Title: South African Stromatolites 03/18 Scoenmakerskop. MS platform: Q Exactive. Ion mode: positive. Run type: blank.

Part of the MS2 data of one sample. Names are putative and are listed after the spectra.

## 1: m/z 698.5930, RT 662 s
tall (50-100%)	236.1496 [C10H22NO5+] / 698.5941 [C41H80NO7+ (precursor)]
medium (10-50%)	144.1020 [C7H14NO2+] / 456.3693 [C26H50NO5+] / 460.3580 / 474.3778 [C26H52NO6+]
short (0-10%)	81.0704 / 91.9048 / 95.0855 / 162.1119 [C7H16NO3+] / 357.7422 / 442.3519 [C25H48NO5+] / 446.3830 [C25H52NO5+]
## 2: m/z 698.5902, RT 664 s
tall (50-100%)	236.1495 [C10H22NO5+] / 698.5936 [C41H80NO7+ (precursor)]
medium (10-50%)	456.3687 [C26H50NO5+] / 460.3588 / 474.3782 [C26H52NO6+]
short (0-10%)	83.0854 / 95.0852 / 109.1015 / 144.1019 [C7H14NO2+] / 237.1603 / 442.3545 [C25H48NO5+] / 446.3830 [C25H52NO5+] / 488.3978 [C27H54NO6+]
## 3: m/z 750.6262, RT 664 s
tall (50-100%)	236.1497 [C10H22NO5+] / 750.6226 [C45H84NO7+ (precursor)]
medium (10-50%)	81.0701 [C6H9+] / 144.1018 [C7H14NO2+] / 151.0762 [C9H11O2+] / 486.3804 [C27H52NO6+] / 500.3949 [C28H54NO6+] / 663.5418 [C40H73NO6+•]
short (0-10%)	91.9064 / 93.0700 [C7H9+] / 95.0858 [C7H11+] / 109.1013 [C8H13+] / 121.1014 [C9H13+] / 468.3669 [C27H50NO5+]
## 4: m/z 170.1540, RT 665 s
tall (50-100%)	128.1434 [C8H18N+ loss of C2H2O] / 170.1541 [C10H20NO+ (precursor)]
medium (10-50%)	111.1169 [C8H15+ loss of C2H5NO]
## 5: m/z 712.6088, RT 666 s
tall (50-100%)	236.1496 [C10H22NO5+] / 712.6091 [C42H82NO7+ (precursor)]
medium (10-50%)	144.1021 [C7H14NO2+] / 456.3687 [C26H50NO5+] / 474.3781 [C26H52NO6+]
short (0-10%)	162.1124 [C7H16NO3+] / 442.3530 [C25H48NO5+] / 460.3622 [C25H50NO6+] / 467.4084 / 470.3829 [C27H52NO5+] / 488.3937 [C27H54NO6+]
## 6: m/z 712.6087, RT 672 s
tall (50-100%)	236.1495 [C10H22NO5+] / 712.6088 [C42H82NO7+ (precursor)]
medium (10-50%)	144.1019 [C7H14NO2+] / 456.3688 [C26H50NO5+] / 474.3783 [C26H52NO6+]
short (0-10%)	91.9044 / 109.1016 / 162.1126 [C7H16NO3+] / 442.3516 [C25H48NO5+] / 460.3618 [C25H50NO6+] / 470.3839 [C27H52NO5+] / 488.3929 [C27H54NO6+]
## 7: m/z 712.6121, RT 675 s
tall (50-100%)	236.1496 [C10H22NO5+] / 712.6094 [C42H82NO7+ (precursor)]
medium (10-50%)	144.1020 [C7H14NO2+] / 456.3682 [C26H50NO5+] / 474.3779 [C26H52NO6+] / 488.3960 [C27H54NO6+]
short (0-10%)	91.9051 / 95.0858 / 162.1123 / 200.1286 / 442.3515 [C25H48NO5+] / 460.3633 [C25H50NO6+] / 460.4163 / 470.3841 [C27H52NO5+]
## 8: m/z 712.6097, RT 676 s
tall (50-100%)	236.1496 [C10H22NO5+] / 712.6092 [C42H82NO7+ (precursor)]
medium (10-50%)	144.1019 [C7H14NO2+] / 456.3687 [C26H50NO5+] / 474.3777 [C26H52NO6+] / 488.3942 [C27H54NO6+]
short (0-10%)	91.9051 / 162.1124 [C7H16NO3+] / 342.0692 / 442.3523 [C25H48NO5+] / 454.7982 / 460.3552 / 470.3844 [C27H52NO5+]
## 9: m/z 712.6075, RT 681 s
tall (50-100%)	236.1496 [C10H22NO5+] / 712.6093 [C42H82NO7+ (precursor)]
medium (10-50%)	456.3688 [C26H50NO5+] / 474.3785 [C26H52NO6+] / 488.3945 [C27H54NO6+]
short (0-10%)	95.0856 / 144.1018 [C7H14NO2+] / 162.1122 [C7H16NO3+] / 425.7420 / 442.3550 [C25H48NO5+] / 460.3629 [C25H50NO6+] / 460.4149 / 470.3839 [C27H52NO5+] / 536.2826
## 10: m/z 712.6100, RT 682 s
tall (50-100%)	236.1496 [C10H22NO5+] / 712.6089 [C42H82NO7+ (precursor)]
medium (10-50%)	144.1021 [C7H14NO2+] / 456.3684 [C26H50NO5+] / 474.3786 [C26H52NO6+]
short (0-10%)	95.0853 / 162.1125 [C7H16NO3+] / 442.3518 / 460.3539 / 470.3858 [C27H52NO5+] / 488.3952 [C27H54NO6+]
## 11: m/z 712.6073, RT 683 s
tall (50-100%)	236.1496 [C10H22NO5+] / 712.6094 [C42H82NO7+ (precursor)]
medium (10-50%)	144.1019 [C7H14NO2+] / 456.3683 [C26H50NO5+] / 474.3785 [C26H52NO6+]
short (0-10%)	91.9051 / 162.1125 [C7H16NO3+] / 442.3539 [C25H48NO5+] / 460.3513 / 470.3871 [C27H52NO5+] / 488.3952 [C27H54NO6+]
## 12: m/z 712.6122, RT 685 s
tall (50-100%)	236.1495 [C10H22NO5+] / 712.6092 [C42H82NO7+ (precursor)]
medium (10-50%)	144.1022 [C7H14NO2+] / 456.3682 [C26H50NO5+] / 474.3788 [C26H52NO6+] / 488.3937 [C27H54NO6+]
short (0-10%)	91.9029 / 162.1124 [C7H16NO3+] / 200.1284 / 442.3524 [C25H48NO5+] / 460.3635 [C25H50NO6+] / 460.4103 / 470.3860 [C27H52NO5+]
## 13: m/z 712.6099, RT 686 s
tall (50-100%)	236.1496 [C10H22NO5+] / 712.6091 [C42H82NO7+ (precursor)]
medium (10-50%)	144.1020 [C7H14NO2+] / 456.3682 [C26H50NO5+] / 474.3778 [C26H52NO6+] / 488.3942 [C27H54NO6+]
short (0-10%)	162.1124 [C7H16NO3+] / 412.3786 / 442.3522 [C25H48NO5+] / 460.3641 [C25H50NO6+] / 470.3842 [C27H52NO5+]
## 14: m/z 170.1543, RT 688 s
tall (50-100%)	128.1435 [C8H18N+ loss of C2H2O] / 170.1541 [C10H20NO+ (precursor)]
medium (10-50%)	111.1169 [C8H15+ loss of C2H5NO]
## 15: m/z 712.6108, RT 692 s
tall (50-100%)	236.1495 [C10H22NO5+] / 712.6099 [C42H82NO7+ (precursor)]
medium (10-50%)	144.1021 [C7H14NO2+] / 456.3694 [C26H50NO5+] / 474.3791 [C26H52NO6+]
short (0-10%)	83.0861 / 91.9019 / 91.9070 / 162.1127 / 442.3538 [C25H48NO5+] / 460.3574 / 460.4064 / 470.3861 [C27H52NO5+] / 488.3924 [C27H54NO6+]
## 16: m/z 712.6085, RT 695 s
tall (50-100%)	236.1495 [C10H22NO5+] / 712.6096 [C42H82NO7+ (precursor)]
medium (10-50%)	144.1023 [C7H14NO2+] / 456.3692 [C26H50NO5+] / 474.3790 [C26H52NO6+] / 488.3944 [C27H54NO6+]
short (0-10%)	81.0702 / 91.9033 / 162.1128 [C7H16NO3+] / 442.3524 [C25H48NO5+] / 460.3528 / 470.3856 [C27H52NO5+]
## 17: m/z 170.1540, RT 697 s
tall (50-100%)	128.1435 [C8H18N+ loss of C2H2O] / 170.1541 [C10H20NO+ (precursor)]
medium (10-50%)	111.1170 [C8H15+ loss of C2H5NO]
## 18: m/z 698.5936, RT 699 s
tall (50-100%)	236.1495 [C10H22NO5+] / 698.5950 [C41H80NO7+ (precursor)]
medium (10-50%)	144.1016 [C7H14NO2+] / 456.3701 [C26H50NO5+] / 460.3629 [C25H50NO6+] / 474.3760 [C26H52NO6+]
short (0-10%)	124.9917 / 129.1318 / 283.9576 / 372.2239 / 425.3279 [C25H45O5+] / 442.3514 [C25H48NO5+] / 446.3842 [C25H52NO5+] / 461.4010
## 19: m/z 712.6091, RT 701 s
tall (50-100%)	236.1496 [C10H22NO5+] / 712.6093 [C42H82NO7+ (precursor)]
medium (10-50%)	144.1020 [C7H14NO2+] / 456.3693 [C26H50NO5+] / 474.3793 [C26H52NO6+]
short (0-10%)	91.9037 / 162.1132 / 200.1291 / 313.2733 / 442.3524 [C25H48NO5+] / 460.3610 [C25H50NO6+] / 460.4068 / 470.3825 [C27H52NO5+] / 488.3937 [C27H54NO6+]
## 20: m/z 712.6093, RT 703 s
tall (50-100%)	236.1495 [C10H22NO5+]
medium (10-50%)	144.1020 [C7H14NO2+] / 237.1530 / 457.3714 / 474.3756 / 475.3834
short (0-10%)	137.0681 / 162.1131 [C7H16NO3+] / 443.3566 / 456.3715 [C26H50NO5+] / 488.3948 [C27H54NO6+] / 489.3993 / 612.2677

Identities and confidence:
1 (698.5930): [M+H]+ of DGTS 31:0, C41H79NO7 (rule-based lipid annotation). Sum composition; the individual chains are not resolved.
2 (698.5902): DGTS or DGTA betaine lipid; DGTS 31:0; C41H79NO7; [M+H]+. Sum composition; the individual chains are not resolved.
3 (750.6262): [M+H]+ of DGTS 35:2, C45H83NO7 (rule-based lipid annotation).
4 (170.1540): Ion C10H20NO+, likely [M+H]+ of C10H19NO; structure open.
Possible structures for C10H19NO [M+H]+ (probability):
- N-oct-7-enylacetamide, C=CCCCCCCNC(C)=O 0.30
- none of these 0.70
5 (712.6088): Fragments are those of a DGTS or DGTA betaine lipid. Mass fits DGTS 32:0, C42H81NO7, as [M+H]+.
6 (712.6087): Level 3: DGTS 32:0 | C42H81NO7 | [M+H]+.
7 (712.6121): DGTS 32:0, C42H81NO7, [M+H]+; DGTS or DGTA betaine lipid by its class-specific fragments. Only the total of carbons and double bonds is known.
8 (712.6097): DGTS or DGTA betaine lipid; DGTS 32:0; C42H81NO7; [M+H]+. Only the total of carbons and double bonds is known.
9 (712.6075): Lipid: DGTS 32:0 (C42H81NO7, [M+H]+). Sum composition; the individual chains are not resolved.
10 (712.6100): Fragments are those of a DGTS or DGTA betaine lipid. Mass fits DGTS 32:0, C42H81NO7, as [M+H]+.
11 (712.6073): [M+H]+ of DGTS 32:0, C42H81NO7 (rule-based lipid annotation). Sum composition; the individual chains are not resolved.
12 (712.6122): Level 3: DGTS 32:0 | C42H81NO7 | [M+H]+.
13 (712.6099): [M+H]+ of DGTS 32:0, C42H81NO7 (rule-based lipid annotation). Sum composition; the individual chains are not resolved.
14 (170.1543): Ion C10H20NO+, likely [M+H]+ of C10H19NO; structure open.
15 (712.6108): Fragments are those of a DGTS or DGTA betaine lipid. Mass fits DGTS 32:0, C42H81NO7, as [M+H]+.
16 (712.6085): DGTS 32:0, C42H81NO7, [M+H]+; DGTS or DGTA betaine lipid by its class-specific fragments. Only the total of carbons and double bonds is known.
17 (170.1540): Ion C10H20NO+, likely [M+H]+ of C10H19NO; structure open. Confidence 0.92.
18 (698.5936): Fragments are those of a DGTS or DGTA betaine lipid. Mass fits DGTS 31:0, C41H79NO7, as [M+H]+.
19 (712.6091): Level 3: DGTS 32:0 | C42H81NO7 | [M+H]+. Only the total of carbons and double bonds is known.
20 (712.6093): Lipid: DGTS 32:0 (C42H81NO7, [M+H]+). Only the total of carbons and double bonds is known.
